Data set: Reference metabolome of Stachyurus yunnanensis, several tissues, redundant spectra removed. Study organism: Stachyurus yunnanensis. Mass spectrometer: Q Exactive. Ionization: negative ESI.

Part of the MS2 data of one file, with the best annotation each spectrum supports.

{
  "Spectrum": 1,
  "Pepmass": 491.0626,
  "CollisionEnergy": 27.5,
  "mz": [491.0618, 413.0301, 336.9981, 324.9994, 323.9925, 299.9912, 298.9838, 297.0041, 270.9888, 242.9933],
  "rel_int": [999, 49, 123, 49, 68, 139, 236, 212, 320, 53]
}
No annotation.

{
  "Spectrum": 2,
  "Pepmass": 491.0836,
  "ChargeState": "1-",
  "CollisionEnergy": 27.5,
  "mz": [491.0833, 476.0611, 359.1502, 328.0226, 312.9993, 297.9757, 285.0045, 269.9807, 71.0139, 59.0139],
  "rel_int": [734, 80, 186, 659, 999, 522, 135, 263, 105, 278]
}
Ion C22H19O13-, likely [M-H]- of C22H20O13; structure open. Likely class: Tannins.
Candidates for C22H20O13 [M-H]-, with the chance of each: 3,3'-Di-O-Methylellagic Acid 4'-Glucoside, COc1c(O)cc2c(=O)oc3c(OC)c(OC4OC(CO)C(O)C(O)C4O)cc4c(=O)oc1c2c34: 20% | COc1cc2c(=O)oc3c(OC)c(OC4OC(CO)C(O)C(O)C4O)cc4c(=O)oc(c1O)c2c34 (in silico): 3% | COc1c(O)cc2c(=O)oc3c(OC)c(OC4OC(OC)C(O)C(O)C4O)cc4c(=O)oc1c2c34: 3% | other: 74%
Peaks: 491.0833 C22H19O13- precursor | 71.0139 C3H3O2- | 59.0139 C2H3O2-

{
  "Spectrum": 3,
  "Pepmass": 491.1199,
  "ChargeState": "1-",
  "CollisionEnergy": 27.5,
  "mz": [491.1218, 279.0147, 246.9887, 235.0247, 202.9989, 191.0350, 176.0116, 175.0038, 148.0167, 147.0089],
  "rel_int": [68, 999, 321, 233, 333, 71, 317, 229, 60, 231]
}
Ion C23H23O12-, likely [M-H]- of C23H24O12; structure open.
Peaks: 491.1218 C23H23O12- precursor | 279.0147 C12H7O8- | 235.0247 C11H7O6- | 191.0350 C10H7O4-

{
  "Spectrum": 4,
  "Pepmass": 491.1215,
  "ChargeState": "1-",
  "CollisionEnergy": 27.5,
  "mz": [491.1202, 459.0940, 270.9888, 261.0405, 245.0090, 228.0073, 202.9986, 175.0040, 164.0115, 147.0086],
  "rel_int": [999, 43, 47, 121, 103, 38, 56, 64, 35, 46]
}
Ion C23H23O12-, likely [M-H]- of C23H24O12; structure open.
Peaks: 491.1202 C23H23O12- precursor | 459.0940 C22H19O11- (CH4O lost) | 261.0405 C13H9O6-

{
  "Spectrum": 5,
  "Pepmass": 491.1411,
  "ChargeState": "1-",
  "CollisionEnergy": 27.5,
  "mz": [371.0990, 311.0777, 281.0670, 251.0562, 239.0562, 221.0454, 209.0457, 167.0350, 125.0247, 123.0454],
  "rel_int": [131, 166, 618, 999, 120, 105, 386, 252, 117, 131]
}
Ion C20H27O14-, likely [M-H]- of C20H28O14; structure open. Likely class: Organooxygen compounds.
Candidates for C20H28O14 [M-H]-, with the chance of each: CC(=O)c1c(O)c(C2OC(CO)C(O)C(O)C2O)c(O)c(C2OC(CO)C(O)C(O)C2O)c1O: 49% | other: 51%
Peaks: 371.0990 C16H19O10- | 311.0777 C14H15O8- | 281.0670 C13H13O7- | 251.0562 C12H11O6- | 239.0562 C11H11O6- | 221.0454 C11H9O5- | 209.0457 C10H9O5- | 167.0350 C8H7O4- | 125.0247 C6H5O3- | 123.0454 C7H7O2-

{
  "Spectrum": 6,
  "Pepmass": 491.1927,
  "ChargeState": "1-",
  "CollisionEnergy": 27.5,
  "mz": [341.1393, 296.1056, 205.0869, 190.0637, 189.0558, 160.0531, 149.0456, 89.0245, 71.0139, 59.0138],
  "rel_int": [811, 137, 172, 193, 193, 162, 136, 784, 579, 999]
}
Ion C25H31O10-, likely [M-H]- of C25H32O10; structure open.
Peaks: 341.1393 C20H21O5- | 296.1056 C18H16O4-• | 205.0869 C12H13O3- | 190.0637 C11H10O3-• | 189.0558 C11H9O3- | 160.0531 C10H8O2-• | 149.0456 C5H9O5- | 89.0245 C3H5O3- | 71.0139 C3H3O2- | 59.0138 C2H3O2-

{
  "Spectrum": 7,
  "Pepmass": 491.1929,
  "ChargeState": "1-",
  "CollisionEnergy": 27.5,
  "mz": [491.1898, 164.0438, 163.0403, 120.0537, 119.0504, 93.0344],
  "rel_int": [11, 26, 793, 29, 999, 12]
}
Ion C25H31O10-, likely [M-H]- of C25H32O10; structure open.
Peaks: 491.1898 C25H31O10- precursor | 163.0403 C9H7O3- | 119.0504 C8H7O-

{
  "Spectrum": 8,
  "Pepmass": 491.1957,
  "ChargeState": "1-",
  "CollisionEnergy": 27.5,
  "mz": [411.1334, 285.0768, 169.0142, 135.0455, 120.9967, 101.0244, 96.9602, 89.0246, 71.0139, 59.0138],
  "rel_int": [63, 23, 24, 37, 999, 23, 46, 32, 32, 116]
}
Ion C22H35O10S-, likely [M-H]- of C22H36O10S; structure open.
Peaks: 411.1334 C16H27O10S- (C6H8 lost) | 120.9967 C3H5O3S- | 96.9602 HO4S- | 59.0138 C2H3O2-

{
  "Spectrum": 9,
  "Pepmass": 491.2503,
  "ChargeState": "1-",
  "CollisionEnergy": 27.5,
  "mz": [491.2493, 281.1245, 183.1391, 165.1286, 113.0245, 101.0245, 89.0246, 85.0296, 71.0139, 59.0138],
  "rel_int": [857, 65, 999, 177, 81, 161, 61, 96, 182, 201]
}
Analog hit: [(2R,3R,4S,5S,6R)-2-(acetyloxymethyl)-3,5-dihydroxy-6-[(2S,3R)-2,3,4-trihydroxybutoxy]oxan-4-yl] hexanoate | CCCCCC(=O)OC1C(O)C(COC(C)=O)OC(OCC(O)C(O)CO)C1O | [M-H]- | delta +68.0626 | +C5H8. Formula C23H40O11, [M-H]-. The formula is firmer than the structure.
Peaks: 491.2493 C23H39O11- precursor | 183.1391 C11H19O2- | 113.0245 C5H5O3- | 101.0245 C4H5O3- | 85.0296 C4H5O2- | 71.0139 C3H3O2- | 59.0138 C2H3O2-

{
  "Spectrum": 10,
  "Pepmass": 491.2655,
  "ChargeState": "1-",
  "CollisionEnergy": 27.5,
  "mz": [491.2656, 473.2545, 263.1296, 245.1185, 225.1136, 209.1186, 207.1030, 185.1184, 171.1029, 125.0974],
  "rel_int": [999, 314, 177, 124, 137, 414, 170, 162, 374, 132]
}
The ion is C27H39O8-.
Peaks: 491.2656 C27H39O8- precursor | 473.2545 C27H37O7- (H2O lost) | 263.1296 C15H19O4- | 245.1185 C15H17O3- | 225.1136 C12H17O4- | 209.1186 C12H17O3- | 207.1030 C12H15O3- | 185.1184 C10H17O3- | 171.1029 C9H15O3- | 125.0974 C8H13O-

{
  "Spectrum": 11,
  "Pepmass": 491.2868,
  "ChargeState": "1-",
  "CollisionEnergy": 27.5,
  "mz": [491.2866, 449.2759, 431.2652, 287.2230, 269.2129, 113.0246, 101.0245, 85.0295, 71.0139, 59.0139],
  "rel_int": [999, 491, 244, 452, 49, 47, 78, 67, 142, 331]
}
The ion is C24H43O10-.
Peaks: 491.2866 C24H43O10- precursor | 449.2759 C22H41O9- (C2H2O lost) | 431.2652 C22H39O8- (C2H4O2 lost) | 287.2230 C16H31O4- | 269.2129 C16H29O3- | 113.0246 C5H5O3- | 101.0245 C4H5O3- | 85.0295 C4H5O2- | 71.0139 C3H3O2- | 59.0139 C2H3O2-

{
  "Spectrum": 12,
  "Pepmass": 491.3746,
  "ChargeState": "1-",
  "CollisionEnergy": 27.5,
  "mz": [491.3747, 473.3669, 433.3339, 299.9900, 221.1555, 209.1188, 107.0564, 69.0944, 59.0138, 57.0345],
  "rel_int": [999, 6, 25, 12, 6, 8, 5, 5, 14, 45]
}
The ion is C30H51O5-.
Peaks: 491.3747 C30H51O5- precursor | 433.3339 C27H45O4- (C3H6O lost) | 221.1555 C14H21O2- | 209.1188 C12H17O3- | 59.0138 C2H3O2- | 57.0345 C3H5O-

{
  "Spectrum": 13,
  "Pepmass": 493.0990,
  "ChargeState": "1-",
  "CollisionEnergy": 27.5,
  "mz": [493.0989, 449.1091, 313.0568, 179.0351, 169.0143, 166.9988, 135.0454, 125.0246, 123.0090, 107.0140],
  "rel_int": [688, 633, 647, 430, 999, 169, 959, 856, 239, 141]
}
The ion is C22H21O13-.
Peaks: 493.0989 C22H21O13- precursor | 449.1091 C21H21O11- (CO2 lost) | 313.0568 C13H13O9- | 179.0351 C9H7O4- | 169.0143 C7H5O5- | 135.0454 C8H7O2- | 125.0246 C6H5O3-

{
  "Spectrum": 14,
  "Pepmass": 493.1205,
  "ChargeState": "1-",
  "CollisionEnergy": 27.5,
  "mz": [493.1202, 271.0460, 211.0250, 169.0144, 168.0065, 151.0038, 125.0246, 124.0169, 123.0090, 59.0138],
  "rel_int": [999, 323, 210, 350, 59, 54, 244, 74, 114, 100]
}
Ion C19H25O15-, likely [M-H]- of C19H26O15; structure open. Likely class: Benzene and substituted derivatives.
Candidates for C19H26O15 [M-H]-, with the chance of each: 6-O-Galloylsucrose, O=C(OCC1OC(OC2(CO)OC(CO)C(O)C2O)C(O)C(O)C1O)c1cc(O)c(O)c(O)c1: 26% | O=C(OCC1OC(OC2OC(CO)C(O)C(O)C2O)C(O)C(O)C1O)c1cc(O)c(O)c(O)c1 (in silico): 3% | other: 71%
Peaks: 493.1202 C19H25O15- precursor | 271.0460 C11H11O8- | 211.0250 C9H7O6- | 169.0144 C7H5O5- | 168.0065 C7H4O5-• | 125.0246 C6H5O3- | 124.0169 C6H4O3-• | 59.0138 C2H3O2-

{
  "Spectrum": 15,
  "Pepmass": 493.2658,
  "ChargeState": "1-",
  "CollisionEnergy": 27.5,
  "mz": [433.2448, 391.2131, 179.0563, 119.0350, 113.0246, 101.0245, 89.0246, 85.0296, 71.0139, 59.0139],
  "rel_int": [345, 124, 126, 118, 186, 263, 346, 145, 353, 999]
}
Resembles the [M+HCOO]- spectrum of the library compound (CC(C)CCC1(O)C(=O)C(C)(C)C(OC2OC(CO)C(O)C(O)C2O)C(C)(C)C1O, m/z 479.2498); the precursor differs by +CH2. Ion C23H41O11-, neutral C22H40O9. Treat the relationship as a lead only.
Peaks: 433.2448 C21H37O9- (C2H4O2 lost) | 179.0563 C6H11O6- | 119.0350 C4H7O4- | 113.0246 C5H5O3- | 101.0245 C4H5O3- | 89.0246 C3H5O3- | 85.0296 C4H5O2- | 71.0139 C3H3O2- | 59.0139 C2H3O2-

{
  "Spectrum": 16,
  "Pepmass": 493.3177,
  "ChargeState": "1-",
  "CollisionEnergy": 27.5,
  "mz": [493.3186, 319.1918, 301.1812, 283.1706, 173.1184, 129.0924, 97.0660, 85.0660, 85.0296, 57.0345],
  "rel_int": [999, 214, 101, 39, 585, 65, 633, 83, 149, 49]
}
The ion is C28H45O7-. Likely class: Steroids and steroid derivatives.
Peaks: 493.3186 C28H45O7- precursor | 319.1918 C19H27O4- | 301.1812 C19H25O3- | 173.1184 C9H17O3- | 129.0924 C7H13O2- | 97.0660 C6H9O- | 85.0660 C5H9O- | 85.0296 C4H5O2- | 57.0345 C3H5O-

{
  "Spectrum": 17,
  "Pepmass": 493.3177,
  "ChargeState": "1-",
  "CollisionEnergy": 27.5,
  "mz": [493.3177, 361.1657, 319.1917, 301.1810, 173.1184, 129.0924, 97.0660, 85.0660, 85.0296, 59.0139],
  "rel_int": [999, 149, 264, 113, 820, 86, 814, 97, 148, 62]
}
The ion is C28H45O7-. Likely class: Steroids and steroid derivatives.
Peaks: 493.3177 C28H45O7- precursor | 319.1917 C19H27O4- | 301.1810 C19H25O3- | 173.1184 C9H17O3- | 129.0924 C7H13O2- | 97.0660 C6H9O- | 85.0660 C5H9O- | 85.0296 C4H5O2- | 59.0139 C2H3O2-

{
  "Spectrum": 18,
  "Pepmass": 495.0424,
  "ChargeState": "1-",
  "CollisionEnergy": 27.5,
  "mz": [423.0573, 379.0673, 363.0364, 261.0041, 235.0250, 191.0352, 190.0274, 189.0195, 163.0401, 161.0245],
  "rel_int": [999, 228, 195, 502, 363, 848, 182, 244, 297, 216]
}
Ion C20H15O15-, likely [M-H]- of C20H16O15; structure open.
Peaks: 423.0573 C18H15O12- (C2O3 lost) | 379.0673 C17H15O10- | 363.0364 C16H11O10- | 235.0250 C11H7O6- | 191.0352 C10H7O4- | 190.0274 C10H6O4-• | 163.0401 C9H7O3- | 161.0245 C9H5O3-

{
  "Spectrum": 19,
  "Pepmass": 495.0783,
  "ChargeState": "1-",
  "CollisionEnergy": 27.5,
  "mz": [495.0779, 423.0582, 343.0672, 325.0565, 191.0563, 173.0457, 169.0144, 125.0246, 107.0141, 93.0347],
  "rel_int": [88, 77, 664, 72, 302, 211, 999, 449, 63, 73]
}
[M-H]- of C21H20O14. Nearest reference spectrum 3,4-di-O-galloylquinic acid, O=C(OC1CC(O)(C(=O)O)CC(O)C1OC(=O)c1cc(O)c(O)c(O)c1)c1cc(O)c(O)c(O)c1; the fit is partial, so an isomer is as likely. (Organic oxygen compounds / Organooxygen compounds).
Peaks: 495.0779 C21H19O14- precursor | 343.0672 C14H15O10- | 325.0565 C14H13O9- | 191.0563 C7H11O6- | 173.0457 C7H9O5- | 169.0144 C7H5O5- | 125.0246 C6H5O3- | 93.0347 C6H5O-

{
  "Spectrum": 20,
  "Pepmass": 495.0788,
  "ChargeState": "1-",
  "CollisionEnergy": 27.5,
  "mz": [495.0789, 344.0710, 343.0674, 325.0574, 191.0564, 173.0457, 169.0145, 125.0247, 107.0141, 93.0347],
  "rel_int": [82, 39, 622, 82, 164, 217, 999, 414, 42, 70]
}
C21H20O14, seen as [M-H]-. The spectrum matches 3,4-di-O-galloylquinic acid, O=C(OC1CC(O)(C(=O)O)CC(O)C1OC(=O)c1cc(O)c(O)c(O)c1)c1cc(O)c(O)c(O)c1 (MSI level 2). Class: Organic oxygen compounds > Organooxygen compounds.
Peaks: 495.0789 C21H19O14- precursor | 343.0674 C14H15O10- | 325.0574 C14H13O9- | 191.0564 C7H11O6- quinate | 173.0457 C7H9O5- | 169.0145 C7H5O5- gallate | 125.0247 C6H5O3- | 93.0347 C6H5O-

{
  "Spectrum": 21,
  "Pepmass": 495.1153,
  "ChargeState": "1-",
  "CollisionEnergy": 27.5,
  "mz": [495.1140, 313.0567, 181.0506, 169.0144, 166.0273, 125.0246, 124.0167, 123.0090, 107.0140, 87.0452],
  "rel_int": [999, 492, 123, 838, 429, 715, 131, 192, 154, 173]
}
Ion C22H23O13-, likely [M-H]- of C22H24O13; structure open.
Candidates for C22H24O13 [M-H]-, with the chance of each: COC(=O)c1ccc(OC2OC(COC(=O)c3cc(O)c(O)c(O)c3)C(O)C(O)C2O)c(OC)c1 (in silico): 19% | COC(=O)c1ccc(OC)c(OC2OC(COC(=O)c3cc(O)c(O)c(O)c3)C(O)C(O)C2O)c1 (in silico): 4% | other: 77%
Peaks: 495.1140 C22H23O13- precursor | 313.0567 C13H13O9- | 181.0506 C9H9O4- | 169.0144 C7H5O5- | 166.0273 C8H6O4-• | 125.0246 C6H5O3- | 124.0167 C6H4O3-• | 87.0452 C4H7O2-

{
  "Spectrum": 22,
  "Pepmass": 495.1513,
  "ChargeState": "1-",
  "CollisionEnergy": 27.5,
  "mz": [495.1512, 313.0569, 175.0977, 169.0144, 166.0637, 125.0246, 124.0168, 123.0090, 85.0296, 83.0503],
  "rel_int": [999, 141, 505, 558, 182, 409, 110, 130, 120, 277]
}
Ion C23H27O12-, likely [M-H]- of C23H28O12; structure open.
Peaks: 495.1512 C23H27O12- precursor | 313.0569 C13H13O9- | 175.0977 C8H15O4- | 169.0144 C7H5O5- | 166.0637 C9H10O3-• | 125.0246 C6H5O3- | 124.0168 C6H4O3-• | 85.0296 C4H5O2- | 83.0503 C5H7O-

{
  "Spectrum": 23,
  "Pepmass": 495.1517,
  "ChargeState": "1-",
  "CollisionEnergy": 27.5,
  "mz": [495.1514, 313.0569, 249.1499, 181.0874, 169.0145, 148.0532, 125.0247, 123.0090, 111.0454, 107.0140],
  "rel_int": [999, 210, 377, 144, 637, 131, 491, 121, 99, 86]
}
The ion is C23H27O12-.
Peaks: 495.1514 C23H27O12- precursor | 313.0569 C13H13O9- | 249.1499 C15H21O3- | 181.0874 C10H13O3- | 169.0145 C7H5O5- | 148.0532 C9H8O2-• | 125.0247 C6H5O3- | 111.0454 C6H7O2-

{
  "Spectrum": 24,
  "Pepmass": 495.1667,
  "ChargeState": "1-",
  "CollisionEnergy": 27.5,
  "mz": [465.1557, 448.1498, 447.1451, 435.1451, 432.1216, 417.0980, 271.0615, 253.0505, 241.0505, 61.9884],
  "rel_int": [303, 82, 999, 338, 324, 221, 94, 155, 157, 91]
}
The ion is C27H27O9-.
Peaks: 465.1557 C26H25O8- (CH2O lost) | 447.1451 C26H23O7- (CH4O2 lost) | 435.1451 C25H23O7- (C2H4O2 lost) | 432.1216 C25H20O7-• | 417.0980 C24H17O7- (C3H10O2 lost) | 271.0615 C15H11O5- | 253.0505 C15H9O4- | 241.0505 C14H9O4-

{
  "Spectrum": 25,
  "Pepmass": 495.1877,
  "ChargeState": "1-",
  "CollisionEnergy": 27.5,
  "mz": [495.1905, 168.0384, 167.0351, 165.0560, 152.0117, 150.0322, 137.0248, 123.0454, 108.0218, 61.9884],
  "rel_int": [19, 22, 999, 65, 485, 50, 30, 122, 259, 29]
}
Ion C24H31O11-, likely [M-H]- of C24H32O11; structure open. Likely class: Tannins.
Peaks: 495.1905 C24H31O11- precursor | 167.0351 C8H7O4- | 165.0560 C9H9O3- | 152.0117 C7H4O4-• | 123.0454 C7H7O2- | 108.0218 C6H4O2-•

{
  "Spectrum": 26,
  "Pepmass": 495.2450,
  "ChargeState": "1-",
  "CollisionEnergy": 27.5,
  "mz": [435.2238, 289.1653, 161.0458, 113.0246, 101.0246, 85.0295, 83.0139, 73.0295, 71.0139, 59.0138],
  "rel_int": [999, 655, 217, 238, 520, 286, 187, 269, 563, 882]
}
The ion is C22H39O12-.
Peaks: 435.2238 C20H35O10- (C2H4O2 lost) | 289.1653 C14H25O6- | 161.0458 C6H9O5- | 113.0246 C5H5O3- | 101.0246 C4H5O3- | 85.0295 C4H5O2- | 83.0139 C4H3O2- | 73.0295 C3H5O2- | 71.0139 C3H3O2- | 59.0138 C2H3O2-

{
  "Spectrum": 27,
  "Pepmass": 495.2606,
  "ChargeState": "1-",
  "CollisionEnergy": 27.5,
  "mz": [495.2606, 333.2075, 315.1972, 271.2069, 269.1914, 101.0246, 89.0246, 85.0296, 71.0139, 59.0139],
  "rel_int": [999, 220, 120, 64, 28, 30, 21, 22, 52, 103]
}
Ion C26H39O9-, likely [M-H]- of C26H40O9; structure open.
Peaks: 495.2606 C26H39O9- precursor | 333.2075 C20H29O4- | 315.1972 C20H27O3- | 271.2069 C19H27O- | 269.1914 C19H25O- | 101.0246 C4H5O3- | 89.0246 C3H5O3- | 85.0296 C4H5O2- | 71.0139 C3H3O2- | 59.0139 C2H3O2-

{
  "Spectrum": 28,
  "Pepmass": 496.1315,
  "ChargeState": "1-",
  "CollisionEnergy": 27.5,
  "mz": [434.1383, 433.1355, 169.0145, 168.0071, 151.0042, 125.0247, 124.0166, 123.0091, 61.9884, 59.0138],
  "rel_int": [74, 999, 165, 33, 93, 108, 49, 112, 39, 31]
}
Formula only (level 4): ion C18H26NO15-; adduct uncertain.
Peaks: 169.0145 C7H5O5- | 125.0247 C6H5O3-

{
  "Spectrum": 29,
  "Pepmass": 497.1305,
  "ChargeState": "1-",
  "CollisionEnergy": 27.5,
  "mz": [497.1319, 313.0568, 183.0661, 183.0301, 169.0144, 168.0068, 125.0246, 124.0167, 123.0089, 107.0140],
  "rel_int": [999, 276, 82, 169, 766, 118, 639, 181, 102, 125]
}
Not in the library, but it fragments like ginnalin A (O=C(OCC1OCC(OC(=O)c2cc(O)c(O)c(O)c2)C(O)C1O)c1cc(O)c(O)c(O)c1) offset by +30.0470 = +C2H6. So [M-H]- of C22H26O13. The link is tentative.
Peaks: 497.1319 C22H25O13- precursor | 183.0661 C9H11O4- | 169.0144 C7H5O5- | 168.0068 C7H4O5-• | 125.0246 C6H5O3- | 124.0167 C6H4O3-•

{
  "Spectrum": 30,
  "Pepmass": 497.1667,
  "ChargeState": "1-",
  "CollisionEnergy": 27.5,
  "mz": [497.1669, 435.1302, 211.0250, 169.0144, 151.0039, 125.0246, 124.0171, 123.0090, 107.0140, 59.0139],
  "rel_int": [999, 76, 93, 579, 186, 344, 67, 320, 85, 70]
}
Ion C23H29O12-, likely [M-H]- of C23H30O12; structure open.
Peaks: 497.1669 C23H29O12- precursor | 435.1302 C21H23O10- (C2H6O2 lost) | 211.0250 C9H7O6- | 169.0144 C7H5O5- | 125.0246 C6H5O3- | 124.0171 C6H4O3-• | 59.0139 C2H3O2-

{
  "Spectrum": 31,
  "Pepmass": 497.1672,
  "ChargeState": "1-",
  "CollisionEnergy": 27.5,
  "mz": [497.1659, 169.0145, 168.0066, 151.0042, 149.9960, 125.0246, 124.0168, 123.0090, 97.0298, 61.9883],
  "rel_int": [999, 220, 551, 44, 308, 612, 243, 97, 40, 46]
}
[M-H]- of C23H30O12. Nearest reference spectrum cypellocarpin A, CC(C)(O)C1CC=C(C(=O)OCC2OC(Oc3cc(C(=O)O)cc(O)c3O)C(O)C(O)C2O)CC1; the fit is partial, so an isomer is as likely. Class: Phenylpropanoids and polyketides / Tannins.
Peaks: 497.1659 C23H29O12- precursor | 169.0145 C7H5O5- | 168.0066 C7H4O5-• | 125.0246 C6H5O3- | 124.0168 C6H4O3-• | 97.0298 C5H5O2-

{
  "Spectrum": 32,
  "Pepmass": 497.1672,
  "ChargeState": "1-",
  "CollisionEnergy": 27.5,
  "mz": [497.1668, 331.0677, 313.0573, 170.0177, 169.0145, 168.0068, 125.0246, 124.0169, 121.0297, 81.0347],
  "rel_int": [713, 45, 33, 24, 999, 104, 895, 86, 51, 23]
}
Ion C23H29O12-, likely [M-H]- of C23H30O12; structure open.
Candidates for C23H30O12 [M-H]-, with the chance of each: cypellocarpin A, CC(C)(O)C1CC=C(C(=O)OCC2OC(Oc3cc(C(=O)O)cc(O)c3O)C(O)C(O)C2O)CC1: 6% | Eucalmaidin B, CC(C)(O)C1CC=C(C(=O)OCC2OC(Oc3c(O)cc(C(=O)O)cc3O)C(O)C(O)C2O)CC1: 6% | Eucaglobulin, CC(C)(O)C1CC=C(C(=O)OCC2OC(OC(=O)c3cc(O)c(O)c(O)c3)C(O)C(O)C2O)CC1: 5% | other: 83%
Peaks: 497.1668 C23H29O12- precursor | 331.0677 C13H15O10- | 169.0145 C7H5O5- | 168.0068 C7H4O5-• | 125.0246 C6H5O3- | 121.0297 C7H5O2-

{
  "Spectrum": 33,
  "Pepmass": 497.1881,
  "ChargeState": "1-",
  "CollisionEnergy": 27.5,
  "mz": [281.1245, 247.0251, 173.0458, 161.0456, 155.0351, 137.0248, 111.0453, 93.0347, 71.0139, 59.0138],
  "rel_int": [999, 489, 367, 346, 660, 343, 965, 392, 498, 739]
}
Ion formula probably C20H33O14-.
Peaks: 281.1245 C11H21O8- | 247.0251 C12H7O6- | 173.0458 C7H9O5- | 161.0456 C6H9O5- | 155.0351 C7H7O4- | 137.0248 C7H5O3- | 111.0453 C6H7O2- | 93.0347 C6H5O- | 71.0139 C3H3O2- | 59.0138 C2H3O2-

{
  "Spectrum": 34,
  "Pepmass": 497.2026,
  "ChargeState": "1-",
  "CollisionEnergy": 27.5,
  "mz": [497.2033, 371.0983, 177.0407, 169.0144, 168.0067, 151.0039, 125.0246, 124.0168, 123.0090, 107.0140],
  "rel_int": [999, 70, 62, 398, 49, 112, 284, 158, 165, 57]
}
Ion C24H33O11-, likely [M-H]- of C24H34O11; structure open.
Peaks: 497.2033 C24H33O11- precursor | 371.0983 C16H19O10- | 177.0407 C6H9O6- | 169.0144 C7H5O5- | 168.0067 C7H4O5-• | 125.0246 C6H5O3- | 124.0168 C6H4O3-•

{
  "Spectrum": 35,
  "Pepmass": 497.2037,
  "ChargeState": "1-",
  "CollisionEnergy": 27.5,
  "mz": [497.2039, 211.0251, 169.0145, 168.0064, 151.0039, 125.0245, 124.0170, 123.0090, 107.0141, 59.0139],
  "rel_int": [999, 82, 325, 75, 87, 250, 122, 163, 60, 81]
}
Ion C24H33O11-, likely [M-H]- of C24H34O11; structure open.
Peaks: 497.2039 C24H33O11- precursor | 211.0251 C9H7O6- | 169.0145 C7H5O5- | 168.0064 C7H4O5-• | 125.0245 C6H5O3- | 124.0170 C6H4O3-• | 59.0139 C2H3O2-

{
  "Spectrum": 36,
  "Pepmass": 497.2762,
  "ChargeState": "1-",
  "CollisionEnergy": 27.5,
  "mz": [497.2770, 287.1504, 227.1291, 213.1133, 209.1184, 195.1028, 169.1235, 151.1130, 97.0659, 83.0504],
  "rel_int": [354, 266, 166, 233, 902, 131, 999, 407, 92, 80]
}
C26H41O9- fits the precursor and fragments; [M-H]- of C26H42O9. Structure not assigned.
Peaks: 497.2770 C26H41O9- precursor | 287.1504 C14H23O6- | 227.1291 C12H19O4- | 213.1133 C11H17O4- | 209.1184 C12H17O3- | 195.1028 C11H15O3- | 169.1235 C10H17O2- | 151.1130 C10H15O- | 97.0659 C6H9O- | 83.0504 C5H7O-

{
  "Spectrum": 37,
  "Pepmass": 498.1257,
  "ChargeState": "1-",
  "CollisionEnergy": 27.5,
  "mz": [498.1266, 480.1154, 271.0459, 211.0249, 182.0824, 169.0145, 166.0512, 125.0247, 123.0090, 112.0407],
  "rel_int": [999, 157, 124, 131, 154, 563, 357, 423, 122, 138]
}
Ion C21H24NO13-, likely [M-H]- of C21H25NO13; structure open.
Peaks: 498.1266 C21H24NO13- precursor | 480.1154 C21H22NO12- (H2O lost) | 271.0459 C11H11O8- | 211.0249 C9H7O6- | 182.0824 C9H12NO3- | 169.0145 C7H5O5- | 166.0512 C8H8NO3- | 125.0247 C6H5O3- | 112.0407 C5H6NO2-

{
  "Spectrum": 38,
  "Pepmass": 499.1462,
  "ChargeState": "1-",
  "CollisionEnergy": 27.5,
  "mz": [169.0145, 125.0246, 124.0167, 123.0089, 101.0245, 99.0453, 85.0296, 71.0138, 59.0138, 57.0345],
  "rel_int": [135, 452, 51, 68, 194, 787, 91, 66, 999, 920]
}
Ion C22H27O13-, likely [M-H]- of C22H28O13; structure open.
Peaks: 169.0145 C7H5O5- | 125.0246 C6H5O3- | 101.0245 C4H5O3- | 99.0453 C5H7O2- | 85.0296 C4H5O2- | 71.0138 C3H3O2- | 59.0138 C2H3O2- | 57.0345 C3H5O-
